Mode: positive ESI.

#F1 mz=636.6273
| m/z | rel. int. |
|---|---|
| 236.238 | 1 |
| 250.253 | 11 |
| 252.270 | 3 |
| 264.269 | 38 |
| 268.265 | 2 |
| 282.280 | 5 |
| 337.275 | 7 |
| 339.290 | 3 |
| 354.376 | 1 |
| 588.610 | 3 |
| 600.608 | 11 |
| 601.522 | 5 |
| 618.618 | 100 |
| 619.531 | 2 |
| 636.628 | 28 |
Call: Cer 18:1;O2/23:0, C41H81NO3, [M+H]+; ceramide by its class-specific fragments. Double-bond positions are not determined. Retention 516 s.
Assigned peaks: m/z 636.628 precursor; m/z 618.618 C41H80NO2+ loss of H2O; m/z 600.608 C41H78NO+ loss of 2 H2O; m/z 337.275 C21H37O3+; m/z 282.280 C18H36NO+; m/z 264.269 C18H34N+; m/z 250.253 C17H32N+

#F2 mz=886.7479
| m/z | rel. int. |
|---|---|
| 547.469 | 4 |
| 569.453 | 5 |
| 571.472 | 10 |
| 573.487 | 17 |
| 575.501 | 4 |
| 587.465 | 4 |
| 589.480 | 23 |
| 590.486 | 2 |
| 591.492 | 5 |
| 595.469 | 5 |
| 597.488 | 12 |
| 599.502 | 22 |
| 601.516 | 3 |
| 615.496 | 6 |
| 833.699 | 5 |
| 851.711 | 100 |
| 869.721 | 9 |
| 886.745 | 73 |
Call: Best ion formula, uncertain: C55H100NO7+. Retention 520 s.
Assigned peaks: m/z 886.745 precursor; m/z 869.721 C55H97O7+ loss of NH3; m/z 851.711 C55H95O6+ loss of H2O + NH3; m/z 833.699 C55H93O5+ loss of 2 H2O + NH3; m/z 615.496 C39H67O5+; m/z 599.502 C39H67O4+; m/z 597.488 C39H65O4+; m/z 589.480 C37H65O5+; m/z 575.501 C37H67O4+; m/z 573.487 C37H65O4+; m/z 571.472 C37H63O4+; m/z 569.453 C37H61O4+; m/z 547.469 C35H63O4+

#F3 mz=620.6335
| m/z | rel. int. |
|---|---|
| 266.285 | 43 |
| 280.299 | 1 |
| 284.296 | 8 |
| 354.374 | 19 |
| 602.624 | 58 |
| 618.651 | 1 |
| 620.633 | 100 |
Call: Ion formula C41H82NO2+; adduct and structure open. Likely class: Sphingolipids. Retention 519 s.
Assigned peaks: m/z 620.633 precursor; m/z 602.624 C41H80NO+ loss of H2O; m/z 354.374 C23H48NO+; m/z 284.296 C18H38NO+; m/z 266.285 C18H36N+

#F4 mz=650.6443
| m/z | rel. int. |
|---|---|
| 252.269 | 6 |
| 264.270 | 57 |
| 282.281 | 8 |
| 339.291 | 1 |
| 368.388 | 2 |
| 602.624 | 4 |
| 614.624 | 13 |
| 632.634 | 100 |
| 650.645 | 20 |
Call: Fragments are those of a ceramide. Mass fits Cer 18:1;O2/24:0, C42H83NO3, as [M+H]+. Retention 524 s.
Assigned peaks: m/z 650.645 precursor; m/z 632.634 C42H82NO2+ loss of H2O; m/z 614.624 C42H80NO+ loss of 2 H2O; m/z 282.281 C18H36NO+; m/z 264.270 C18H34N+; m/z 252.269 C17H34N+

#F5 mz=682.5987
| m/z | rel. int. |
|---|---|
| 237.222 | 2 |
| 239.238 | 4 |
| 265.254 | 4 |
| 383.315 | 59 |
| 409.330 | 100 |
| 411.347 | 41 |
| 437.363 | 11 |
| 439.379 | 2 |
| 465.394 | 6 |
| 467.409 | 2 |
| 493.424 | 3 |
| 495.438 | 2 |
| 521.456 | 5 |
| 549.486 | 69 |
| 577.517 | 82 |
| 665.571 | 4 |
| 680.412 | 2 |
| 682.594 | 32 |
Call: Level 3: TG 38:1 | C41H76O6 | [M+NH4]+. Retention 521 s.
Assigned peaks: m/z 682.594 precursor; m/z 577.517 C37H69O4+ loss of C4H11NO2; m/z 549.486 C35H65O4+ loss of C6H15NO2; m/z 521.456 C33H61O4+ loss of C8H19NO2; m/z 465.394 C29H53O4+; m/z 437.363 C27H49O4+; m/z 411.347 C25H47O4+; m/z 409.330 C25H45O4+; m/z 383.315 C23H43O4+; m/z 265.254 C18H33O+

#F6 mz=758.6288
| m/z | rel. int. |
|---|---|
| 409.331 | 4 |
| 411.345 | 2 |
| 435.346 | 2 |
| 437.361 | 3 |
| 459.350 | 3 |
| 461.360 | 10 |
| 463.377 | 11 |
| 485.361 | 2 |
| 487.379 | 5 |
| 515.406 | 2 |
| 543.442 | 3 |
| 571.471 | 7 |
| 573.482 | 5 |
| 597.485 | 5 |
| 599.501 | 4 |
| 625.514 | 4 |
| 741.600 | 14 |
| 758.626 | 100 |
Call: triacylglycerol; TG 44:5; C47H80O6; [M+NH4]+. Retention 522 s.
Assigned peaks: m/z 758.626 precursor; m/z 741.600 C47H81O6+ loss of NH3; m/z 599.501 C39H67O4+ loss of C8H17NO2; m/z 597.485 C39H65O4+ loss of C8H19NO2; m/z 571.471 C37H63O4+ loss of C10H21NO2; m/z 543.442 C35H59O4+; m/z 515.406 C33H55O4+; m/z 487.379 C31H51O4+; m/z 485.361 C31H49O4+; m/z 463.377 C29H51O4+; m/z 461.360 C29H49O4+; m/z 459.350 C29H47O4+; m/z 437.361 C27H49O4+; m/z 435.346 C27H47O4+; m/z 411.345 C25H47O4+; m/z 409.331 C25H45O4+

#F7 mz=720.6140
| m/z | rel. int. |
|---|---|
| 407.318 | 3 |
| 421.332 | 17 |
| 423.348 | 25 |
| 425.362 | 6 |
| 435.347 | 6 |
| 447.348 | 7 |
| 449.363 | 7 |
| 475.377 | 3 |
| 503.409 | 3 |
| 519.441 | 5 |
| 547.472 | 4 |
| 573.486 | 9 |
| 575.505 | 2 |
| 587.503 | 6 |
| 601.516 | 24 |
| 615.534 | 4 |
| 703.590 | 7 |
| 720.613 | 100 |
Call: Level 3: TG 41:3 | C44H78O6 | [M+NH4]+. Retention 522 s.
Assigned peaks: m/z 720.613 precursor; m/z 703.590 C44H79O6+ loss of NH3; m/z 615.534 C40H71O4+ loss of C4H11NO2; m/z 601.516 C39H69O4+ loss of C5H13NO2; m/z 587.503 C38H67O4+ loss of C6H15NO2; m/z 575.505 C37H67O4+ loss of C7H15NO2; m/z 573.486 C37H65O4+ loss of C7H17NO2; m/z 547.472 C35H63O4+ loss of C9H19NO2; m/z 519.441 C33H59O4+; m/z 503.409 C32H55O4+; m/z 475.377 C30H51O4+; m/z 449.363 C28H49O4+; m/z 447.348 C28H47O4+; m/z 435.347 C27H47O4+; m/z 425.362 C26H49O4+; m/z 423.348 C26H47O4+; m/z 421.332 C26H45O4+; m/z 407.318 C25H43O4+

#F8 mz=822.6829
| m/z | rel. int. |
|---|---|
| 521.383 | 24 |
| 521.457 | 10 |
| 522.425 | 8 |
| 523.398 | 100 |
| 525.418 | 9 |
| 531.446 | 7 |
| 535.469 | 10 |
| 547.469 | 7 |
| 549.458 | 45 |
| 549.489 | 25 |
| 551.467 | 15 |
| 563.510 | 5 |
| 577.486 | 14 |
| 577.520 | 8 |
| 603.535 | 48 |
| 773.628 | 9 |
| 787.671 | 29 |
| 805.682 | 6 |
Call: Ion formula C49H92NO8+; adduct and structure open. Likely class: Glycerolipids. Retention 517 s.
Assigned peaks: m/z 773.628 C48H85O7+ loss of CH7NO; m/z 603.535 C39H71O4+; m/z 577.520 C37H69O4+; m/z 577.486 C36H65O5+; m/z 551.467 C34H63O5+; m/z 549.489 C35H65O4+; m/z 547.469 C35H63O4+; m/z 535.469 C34H63O4+; m/z 531.446 C34H59O4+; m/z 525.418 C31H57O6+; m/z 523.398 C31H55O6+; m/z 521.457 C33H61O4+; m/z 521.383 C31H53O6+

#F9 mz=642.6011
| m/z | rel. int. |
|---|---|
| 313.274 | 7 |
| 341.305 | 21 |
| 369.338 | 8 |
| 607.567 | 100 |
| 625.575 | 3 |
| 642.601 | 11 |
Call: diacylglycerol; DG 36:0; C39H76O5; [M+NH4]+. Retention 524 s.
Assigned peaks: m/z 642.601 precursor; m/z 607.567 C39H75O4+ loss of H2O + NH3; m/z 369.338 C23H45O3+; m/z 341.305 C21H41O3+; m/z 313.274 C19H37O3+

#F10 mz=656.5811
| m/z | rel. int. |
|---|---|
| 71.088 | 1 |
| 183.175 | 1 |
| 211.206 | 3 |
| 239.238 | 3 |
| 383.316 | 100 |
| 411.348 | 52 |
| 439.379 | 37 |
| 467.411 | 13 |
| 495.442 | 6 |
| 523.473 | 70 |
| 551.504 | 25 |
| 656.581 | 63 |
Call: [M+NH4]+ of TG 36:0, C39H74O6 (rule-based lipid annotation). Retention 516 s.
Assigned peaks: m/z 656.581 precursor; m/z 551.504 C35H67O4+ loss of C4H11NO2; m/z 523.473 C33H63O4+ loss of C6H15NO2; m/z 495.442 C31H59O4+ loss of C8H19NO2; m/z 467.411 C29H55O4+ loss of C10H23NO2; m/z 439.379 C27H51O4+; m/z 411.348 C25H47O4+; m/z 383.316 C23H43O4+

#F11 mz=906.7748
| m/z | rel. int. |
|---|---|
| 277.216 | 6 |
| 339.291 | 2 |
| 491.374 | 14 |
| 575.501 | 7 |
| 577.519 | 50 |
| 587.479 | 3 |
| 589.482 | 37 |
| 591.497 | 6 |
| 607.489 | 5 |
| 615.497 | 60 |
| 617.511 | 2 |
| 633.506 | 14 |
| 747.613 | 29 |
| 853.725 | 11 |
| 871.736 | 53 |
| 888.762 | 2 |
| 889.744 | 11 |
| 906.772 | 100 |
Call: Level 3: C55H100O8 | [M+NH4]+ | TG 52:3;O2 or isomer. Belongs to triacylglycerol. Retention 520 s.
Assigned peaks: m/z 906.772 precursor; m/z 747.613 C46H83O7+ loss of C9H21NO; m/z 589.482 C37H65O5+; m/z 575.501 C37H67O4+; m/z 491.374 C30H51O5+; m/z 339.291 C21H39O3+; m/z 277.216 C18H29O2+

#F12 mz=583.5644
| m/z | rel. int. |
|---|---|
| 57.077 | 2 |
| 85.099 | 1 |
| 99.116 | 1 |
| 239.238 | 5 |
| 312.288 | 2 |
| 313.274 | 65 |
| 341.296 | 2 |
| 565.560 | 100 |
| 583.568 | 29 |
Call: Ion formula C37H75O4+; adduct and structure open. Likely class: Glycerolipids. Retention 524 s.
Assigned peaks: m/z 583.568 precursor; m/z 565.560 C37H73O3+ loss of H2O; m/z 313.274 C19H37O3+; m/z 239.238 C16H31O+

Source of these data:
Source: Homo sapiens
This injection: dose: 1 uM; time: 7 days; method: positive ion mode; material: white adipose tissue
Dataset: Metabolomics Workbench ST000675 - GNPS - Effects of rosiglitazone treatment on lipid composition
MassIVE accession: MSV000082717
